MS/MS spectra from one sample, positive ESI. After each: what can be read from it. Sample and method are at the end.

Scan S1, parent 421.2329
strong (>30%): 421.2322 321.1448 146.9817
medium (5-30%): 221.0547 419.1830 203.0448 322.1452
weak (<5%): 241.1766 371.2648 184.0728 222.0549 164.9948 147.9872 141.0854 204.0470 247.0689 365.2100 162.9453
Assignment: C18H39NaO7P+; most likely C18H39O7P as [M+Na]+. No structure assigned. Retention 6.8 min.
Chance of each structure for C18H39O7P [M+Na]+: Tri(butoxyethyl)phosphate, CCCCOCCOP(=O)(OCCOCCCC)OCCOCCCC 0.17; not listed 0.83
Peak formulas, by exact mass: 421.2322 precursor; 321.1448 C12H27NaO6P+; 241.1766 C12H26NaO3+; 221.0547 C6H15NaO5P+; 203.0448 C6H13NaO4P+; 146.9817 C2H5NaO4P+

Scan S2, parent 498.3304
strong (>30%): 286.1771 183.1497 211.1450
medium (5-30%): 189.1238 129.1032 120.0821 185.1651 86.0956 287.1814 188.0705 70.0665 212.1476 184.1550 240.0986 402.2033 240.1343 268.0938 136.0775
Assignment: C24H44N5O6+; most likely C24H43N5O6 as [M+H]+. No structure assigned. Likely class: Polypeptides. Retention 3.5 min.
Peak formulas, by exact mass: 286.1771 C13H24N3O4+; 268.0938 C11H14N3O5+; 240.1343 C11H18N3O3+; 240.0986 C10H14N3O4+; 211.1450 C11H19N2O2+; 189.1238 C8H17N2O3+; 188.0705 C11H10NO2+; 185.1651 C10H21N2O+; 183.1497 C10H19N2O+; 129.1032 C6H13N2O+; 120.0821 C8H10N+; 86.0956 C5H12N+; 70.0665 C4H8N+

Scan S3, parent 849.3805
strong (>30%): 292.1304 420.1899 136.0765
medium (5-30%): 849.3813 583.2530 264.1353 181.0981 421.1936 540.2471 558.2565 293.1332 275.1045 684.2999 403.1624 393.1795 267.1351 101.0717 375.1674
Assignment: C41H53N8O12+; most likely C41H52N8O12 as [M+H]+. No structure assigned. Likely class: Polypeptides. Retention 3.5 min.
Chance of each structure for C41H52N8O12 [M+H]+: CC(O)C(NC(=O)C(Cc1ccc(O)cc1)NC(=O)C(CCC(N)=O)NC(=O)C(CCC(N)=O)NC(=O)C(N)Cc1ccc(O)cc1)C(=O)NC(Cc1ccccc1)C(=O)O (in silico) 0.19; not listed 0.81
Peak formulas, by exact mass: 849.3813 precursor; 264.1353 C13H18N3O3+; 181.0981 C9H13N2O2+; 136.0765 C8H10NO+; 101.0717 C4H9N2O+

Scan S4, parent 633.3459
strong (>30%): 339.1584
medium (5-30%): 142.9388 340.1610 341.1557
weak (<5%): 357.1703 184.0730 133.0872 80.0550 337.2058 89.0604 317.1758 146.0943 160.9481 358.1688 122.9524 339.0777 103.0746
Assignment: Not annotated. Retention 6.8 min.

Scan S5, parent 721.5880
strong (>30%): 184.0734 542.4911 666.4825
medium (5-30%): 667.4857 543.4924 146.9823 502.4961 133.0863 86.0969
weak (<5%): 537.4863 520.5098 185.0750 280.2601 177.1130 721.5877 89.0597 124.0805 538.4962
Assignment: Unassigned. Retention 6.4 min.

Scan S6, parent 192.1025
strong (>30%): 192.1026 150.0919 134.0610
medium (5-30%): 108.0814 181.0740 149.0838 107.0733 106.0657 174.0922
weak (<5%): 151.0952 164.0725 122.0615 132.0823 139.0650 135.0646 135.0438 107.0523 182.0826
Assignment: Ion formula C11H14NO2+; adduct and structure open. Likely class: Pyridines and derivatives. Retention 3.0 min.
Peak formulas, by exact mass: 192.1026 precursor; 174.0922 C11H12NO+ loss of H2O; 150.0919 C9H12NO+ loss of C2H2O; 149.0838 C9H11NO+•; 134.0610 C8H8NO+ loss of C3H6O; 132.0823 C9H10N+ loss of C2H4O2; 122.0615 C7H8NO+ loss of C4H6O; 108.0814 C7H10N+ loss of C4H4O2; 107.0733 C7H9N+•; 106.0657 C7H8N+ loss of C4H6O2

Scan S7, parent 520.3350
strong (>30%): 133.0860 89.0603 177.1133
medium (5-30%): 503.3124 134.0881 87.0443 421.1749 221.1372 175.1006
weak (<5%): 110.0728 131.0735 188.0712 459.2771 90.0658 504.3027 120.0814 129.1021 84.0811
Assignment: [M+NH4]+ of C22H46O12. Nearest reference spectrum undecaethylene glycol, OCCOCCOCCOCCOCCOCCOCCOCCOCCOCCOCCO; the fit is partial, so an isomer is as likely. Retention 3.5 min.
Peak formulas, by exact mass: 177.1133 C8H17O4+; 133.0860 C6H13O3+; 89.0603 C4H9O2+; 87.0443 C4H7O2+

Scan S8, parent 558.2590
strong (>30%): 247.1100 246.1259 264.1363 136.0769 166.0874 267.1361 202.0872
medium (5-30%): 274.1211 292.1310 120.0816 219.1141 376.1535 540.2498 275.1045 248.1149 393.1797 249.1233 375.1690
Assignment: C27H36N5O8+; most likely C27H35N5O8 as [M+H]+. No structure assigned. Likely class: Polypeptides. Retention 3.3 min.
Chance of each structure for C27H35N5O8 [M+H]+: CC(O)C(NC(=O)C(Cc1ccc(O)cc1)NC(=O)C(N)CCC(N)=O)C(=O)NC(Cc1ccccc1)C(=O)O (in silico) 0.21; not listed 0.79
Peak formulas, by exact mass: 540.2498 C27H34N5O7+ loss of H2O; 292.1310 C14H18N3O4+; 275.1045 C14H15N2O4+; 267.1361 C13H19N2O4+; 264.1363 C13H18N3O3+; 249.1233 C13H17N2O3+; 247.1100 C13H15N2O3+; 219.1141 C12H15N2O2+; 202.0872 C12H12NO2+; 166.0874 C9H12NO2+; 136.0769 C8H10NO+; 120.0816 C8H10N+

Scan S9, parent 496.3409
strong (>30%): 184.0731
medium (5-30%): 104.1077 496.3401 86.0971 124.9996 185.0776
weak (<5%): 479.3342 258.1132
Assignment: lysophosphatidylcholine; LPC 16:0; C24H50NO7P; [M+H]+. Branching and the place of the chain on the backbone are not determined. Retention 6.7 min.
Peak formulas, by exact mass: 496.3401 precursor; 184.0731 C5H15NO4P+; 124.9996 C2H6O4P+; 104.1077 C5H14NO+; 86.0971 C5H12N+

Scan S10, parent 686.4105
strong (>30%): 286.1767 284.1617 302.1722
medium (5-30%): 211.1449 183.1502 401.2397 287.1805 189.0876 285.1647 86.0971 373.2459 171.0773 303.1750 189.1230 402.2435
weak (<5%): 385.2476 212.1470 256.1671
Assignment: C31H56N7O10+; most likely C31H55N7O10 as [M+H]+. No structure assigned. Likely class: Carboxylic acids and derivatives. Retention 3.7 min.
Peak formulas, by exact mass: 373.2459 C17H33N4O5+; 211.1449 C11H19N2O2+; 189.1230 C8H17N2O3+; 189.0876 C7H13N2O4+; 183.1502 C10H19N2O+; 171.0773 C7H11N2O3+; 86.0971 C5H12N+

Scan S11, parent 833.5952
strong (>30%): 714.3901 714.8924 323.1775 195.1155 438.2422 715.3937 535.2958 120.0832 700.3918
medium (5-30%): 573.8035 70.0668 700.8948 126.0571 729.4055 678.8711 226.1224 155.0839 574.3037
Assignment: No annotation. Retention 4.6 min.

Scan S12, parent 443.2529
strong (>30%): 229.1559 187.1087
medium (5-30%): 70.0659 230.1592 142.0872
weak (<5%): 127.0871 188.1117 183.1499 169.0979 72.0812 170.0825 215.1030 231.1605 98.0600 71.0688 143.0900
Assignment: C20H35N4O7+; most likely C20H34N4O7 as [M+H]+. No structure assigned. Retention 3.2 min.
Chance of each structure for C20H34N4O7 [M+H]+: CC(C)CC(NC(=O)C1CCCN1C(=O)C(NC(=O)C(N)CC(=O)O)C(C)C)C(=O)O (in silico) 0.07; CCC(C)C(NC(=O)C1CCCN1C(=O)C(NC(=O)C(N)CC(=O)O)C(C)C)C(=O)O (in silico) 0.04; not listed 0.89
Peak formulas, by exact mass: 229.1559 C11H21N2O3+; 187.1087 C8H15N2O3+; 142.0872 C7H12NO2+; 127.0871 C6H11N2O+; 70.0659 C4H8N+

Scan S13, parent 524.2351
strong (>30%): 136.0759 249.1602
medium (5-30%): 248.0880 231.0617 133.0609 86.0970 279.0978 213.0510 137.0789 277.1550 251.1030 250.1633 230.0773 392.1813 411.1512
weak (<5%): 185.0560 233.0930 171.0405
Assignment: C23H34N5O9+; most likely C23H33N5O9 as [M+H]+. No structure assigned. Likely class: Polypeptides. Retention 1.9 min.
Peak formulas, by exact mass: 411.1512 C17H23N4O8+; 279.0978 C13H15N2O5+; 277.1550 C15H21N2O3+; 251.1030 C12H15N2O4+; 249.1602 C14H21N2O2+; 248.0880 C8H14N3O6+; 231.0617 C8H11N2O6+; 230.0773 C8H12N3O5+; 213.0510 C8H9N2O5+; 185.0560 C7H9N2O4+; 136.0759 C8H10NO+; 133.0609 C4H9N2O3+; 86.0970 C5H12N+

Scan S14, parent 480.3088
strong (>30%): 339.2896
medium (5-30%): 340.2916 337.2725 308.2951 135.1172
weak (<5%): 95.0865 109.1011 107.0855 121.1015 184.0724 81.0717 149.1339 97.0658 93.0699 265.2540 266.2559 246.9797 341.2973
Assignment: [M+H]+ of LPE 18:1, C23H46NO7P (rule-based lipid annotation). Retention 6.0 min.
Peak formulas, by exact mass: 339.2896 C21H39O3+; 337.2725 C21H37O3+; 308.2951 C20H38NO+; 135.1172 C10H15+; 109.1011 C8H13+; 95.0865 C7H11+

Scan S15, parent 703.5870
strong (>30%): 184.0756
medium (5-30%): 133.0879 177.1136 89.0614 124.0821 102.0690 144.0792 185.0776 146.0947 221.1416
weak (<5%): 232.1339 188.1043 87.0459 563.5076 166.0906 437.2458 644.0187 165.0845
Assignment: Unassigned. Retention 5.3 min.

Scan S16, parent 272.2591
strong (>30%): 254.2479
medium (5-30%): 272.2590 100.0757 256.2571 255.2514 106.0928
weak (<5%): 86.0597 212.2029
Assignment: C16H34NO2+; most likely C16H33NO2 as [M+H]+. No structure assigned. Retention 5.6 min.
Chance of each structure for C16H33NO2 [M+H]+: CCCCCCCCCCCCN1CCOC(O)C1 (in silico) 0.11; not listed 0.89
Peak formulas, by exact mass: 272.2590 precursor; 254.2479 C16H32NO+ loss of H2O; 100.0757 C5H10NO+; 86.0597 C4H8NO+

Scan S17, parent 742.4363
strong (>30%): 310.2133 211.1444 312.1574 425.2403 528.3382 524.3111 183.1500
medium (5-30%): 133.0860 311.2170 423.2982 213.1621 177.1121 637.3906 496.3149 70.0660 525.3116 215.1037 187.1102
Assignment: C34H60N7O11+; most likely C34H59N7O11 as [M+H]+. No structure assigned. Retention 3.8 min.
Peak formulas, by exact mass: 310.2133 C16H28N3O3+; 211.1444 C11H19N2O2+; 183.1500 C10H19N2O+; 177.1121 C8H17O4+; 133.0860 C6H13O3+; 70.0660 C4H8N+

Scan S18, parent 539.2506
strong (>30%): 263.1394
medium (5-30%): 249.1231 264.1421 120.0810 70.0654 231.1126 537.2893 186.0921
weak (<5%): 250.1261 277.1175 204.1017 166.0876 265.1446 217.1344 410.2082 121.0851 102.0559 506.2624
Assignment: C28H35N4O7+; most likely C28H34N4O7 as [M+H]+. No structure assigned. Retention 4.0 min.
Chance of each structure for C28H34N4O7 [M+H]+: NC(CCC(=O)O)C(=O)NC(Cc1ccccc1)C(=O)N1CCCC1C(=O)NC(Cc1ccccc1)C(=O)O (in silico) 0.19; NC(CCC(=O)NC(Cc1ccccc1)C(=O)N1CCCC1C(=O)NC(Cc1ccccc1)C(=O)O)C(=O)O (in silico) 0.03; not listed 0.78
Peak formulas, by exact mass: 263.1394 C14H19N2O3+; 249.1231 C13H17N2O3+; 231.1126 C13H15N2O2+; 186.0921 C12H12NO+; 120.0810 C8H10N+; 70.0654 C4H8N+

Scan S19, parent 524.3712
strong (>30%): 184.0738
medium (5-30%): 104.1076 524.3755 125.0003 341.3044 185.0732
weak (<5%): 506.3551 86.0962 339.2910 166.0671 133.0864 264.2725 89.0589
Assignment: lysophosphatidylcholine; LPC 18:0; C26H54NO7P; [M+H]+. Retention 7.3 min.
Peak formulas, by exact mass: 524.3755 precursor; 341.3044 C21H41O3+; 339.2910 C21H39O3+; 184.0738 C5H15NO4P+; 125.0003 C2H6O4P+; 104.1076 C5H14NO+; 86.0962 C5H12N+

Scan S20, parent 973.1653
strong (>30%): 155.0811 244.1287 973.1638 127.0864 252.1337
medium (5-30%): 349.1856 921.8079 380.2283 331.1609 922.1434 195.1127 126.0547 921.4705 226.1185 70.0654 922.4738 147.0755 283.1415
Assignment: No confident match or formula. Retention 2.9 min.

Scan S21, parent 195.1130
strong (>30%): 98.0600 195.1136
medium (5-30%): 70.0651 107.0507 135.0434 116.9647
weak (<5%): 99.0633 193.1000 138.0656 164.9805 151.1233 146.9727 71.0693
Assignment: Ion formula C10H15N2O2+; adduct and structure open. Retention 1.9 min.
Peak formulas, by exact mass: 195.1136 precursor; 135.0434 C8H7O2+ loss of C2H8N2; 98.0600 C5H8NO+ loss of C5H7NO; 70.0651 C4H8N+

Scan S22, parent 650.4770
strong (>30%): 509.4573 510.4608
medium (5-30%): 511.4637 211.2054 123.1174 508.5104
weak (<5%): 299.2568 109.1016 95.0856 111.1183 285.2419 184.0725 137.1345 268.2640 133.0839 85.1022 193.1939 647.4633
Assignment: Lipid: PE 29:0 (C34H68NO8P, [M+H]+). Retention 7.2 min.
Peak formulas, by exact mass: 509.4573 C32H61O4+; 508.5104 C33H66NO2+; 211.2054 C14H27O+; 123.1174 C9H15+

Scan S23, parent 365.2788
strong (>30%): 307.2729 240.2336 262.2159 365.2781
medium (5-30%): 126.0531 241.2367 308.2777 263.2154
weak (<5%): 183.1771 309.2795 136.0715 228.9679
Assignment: Lauramidopropyl betaine, CCCCCCCCCCCC(=O)NCCC[N+](C)(C)CC(=O)[O-] or a close isomer (C19H38N2O3, [M+Na]+). Likely class: Carboxylic acids and derivatives. Retention 5.4 min.
Chance of each structure for C19H38N2O3 [M+Na]+: Lauramidopropyl betaine, CCCCCCCCCCCC(=O)NCCC[N+](C)(C)CC(=O)[O-] 0.97; not listed 0.03
Peak formulas, by exact mass: 365.2781 precursor; 307.2729 C17H36N2NaO+ loss of C2H2O2; 240.2336 C15H30NO+; 126.0531 C4H9NNaO2+

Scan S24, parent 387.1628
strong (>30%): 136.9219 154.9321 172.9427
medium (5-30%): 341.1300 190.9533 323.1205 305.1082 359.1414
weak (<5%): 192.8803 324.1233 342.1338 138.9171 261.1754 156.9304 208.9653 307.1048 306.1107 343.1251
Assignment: Unknown. Retention 5.9 min.

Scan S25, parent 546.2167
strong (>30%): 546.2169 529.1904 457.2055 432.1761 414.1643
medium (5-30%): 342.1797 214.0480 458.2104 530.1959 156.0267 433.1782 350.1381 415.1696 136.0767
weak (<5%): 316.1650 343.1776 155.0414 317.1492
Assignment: C23H33N5NaO9+; most likely C23H33N5O9 as [M+Na]+. No structure assigned. Likely class: Polypeptides. Retention 1.9 min.
Chance of each structure for C23H33N5O9 [M+Na]+: CC(C)CC(N)C(=O)NC(Cc1ccc(O)cc1)C(=O)NC(CC(=O)O)C(=O)NC(CC(N)=O)C(=O)O (in silico) 0.09; CCC(C)C(N)C(=O)NC(Cc1ccc(O)cc1)C(=O)NC(CC(=O)O)C(=O)NC(CC(N)=O)C(=O)O (in silico) 0.07; not listed 0.84
Peak formulas, by exact mass: 546.2169 precursor; 529.1904 C23H30N4NaO9+ loss of NH3; 457.2055 C21H30N4NaO6+ loss of C2H3NO3; 136.0767 C8H10NO+

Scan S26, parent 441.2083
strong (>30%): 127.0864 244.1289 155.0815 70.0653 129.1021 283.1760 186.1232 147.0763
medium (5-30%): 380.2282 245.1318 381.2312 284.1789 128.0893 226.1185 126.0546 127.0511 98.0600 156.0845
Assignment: C18H29N6O7+; most likely C18H28N6O7 as [M+H]+. No structure assigned. Retention 2.4 min.
Chance of each structure for C18H28N6O7 [M+H]+: NC(=O)CCC(NC(=O)C1CCCN1C(=O)C1CCCN1C(=O)CNC(N)=O)C(=O)O (in silico) 0.17; not listed 0.83
Peak formulas, by exact mass: 244.1289 C10H18N3O4+; 226.1185 C10H16N3O3+; 155.0815 C7H11N2O2+; 147.0763 C5H11N2O3+; 129.1021 C6H13N2O+; 127.0864 C6H11N2O+; 127.0511 C5H7N2O2+; 126.0546 C6H8NO2+; 98.0600 C5H8NO+; 70.0653 C4H8N+

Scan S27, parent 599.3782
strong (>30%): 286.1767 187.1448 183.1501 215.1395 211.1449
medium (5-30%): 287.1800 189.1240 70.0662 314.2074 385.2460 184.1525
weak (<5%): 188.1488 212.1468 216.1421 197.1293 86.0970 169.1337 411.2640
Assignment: C28H51N6O8+; most likely C28H50N6O8 as [M+H]+. No structure assigned. Likely class: Polypeptides. Retention 3.7 min.
Peak formulas, by exact mass: 385.2460 C18H33N4O5+; 314.2074 C15H28N3O4+; 286.1767 C13H24N3O4+; 215.1395 C10H19N2O3+; 211.1449 C11H19N2O2+; 189.1240 C8H17N2O3+; 187.1448 C9H19N2O2+; 183.1501 C10H19N2O+; 70.0662 C4H8N+

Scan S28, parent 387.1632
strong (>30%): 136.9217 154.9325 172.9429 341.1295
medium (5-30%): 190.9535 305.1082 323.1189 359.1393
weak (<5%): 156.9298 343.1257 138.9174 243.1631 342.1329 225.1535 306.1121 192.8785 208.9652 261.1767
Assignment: Unknown. Retention 6.0 min.

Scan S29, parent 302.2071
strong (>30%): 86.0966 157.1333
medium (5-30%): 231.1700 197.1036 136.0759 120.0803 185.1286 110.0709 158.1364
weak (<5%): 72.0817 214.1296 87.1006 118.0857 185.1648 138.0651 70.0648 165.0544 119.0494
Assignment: C14H28N3O4+; most likely C14H27N3O4 as [M+H]+. No structure assigned. Retention 2.9 min.
Chance of each structure for C14H27N3O4 [M+H]+: Ala-Leu-Val, CC(C)CC(NC(=O)C(C)N)C(=O)NC(C(=O)O)C(C)C 0.06; Ala-Ile-Val, CCC(C)C(NC(=O)C(C)N)C(=O)NC(C(=O)O)C(C)C 0.04; not listed 0.90
Peak formulas, by exact mass: 231.1700 C11H23N2O3+ loss of C3H5NO; 185.1286 C9H17N2O2+; 157.1333 C8H17N2O+; 136.0759 C8H10NO+; 120.0803 C8H10N+; 110.0709 C5H8N3+; 86.0966 C5H12N+

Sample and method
Source: Homo sapiens
Instrument: maXis
Material: saliva
Time: time point 9
Extract: methanol
Study: SEED - Saliva Metabolomics
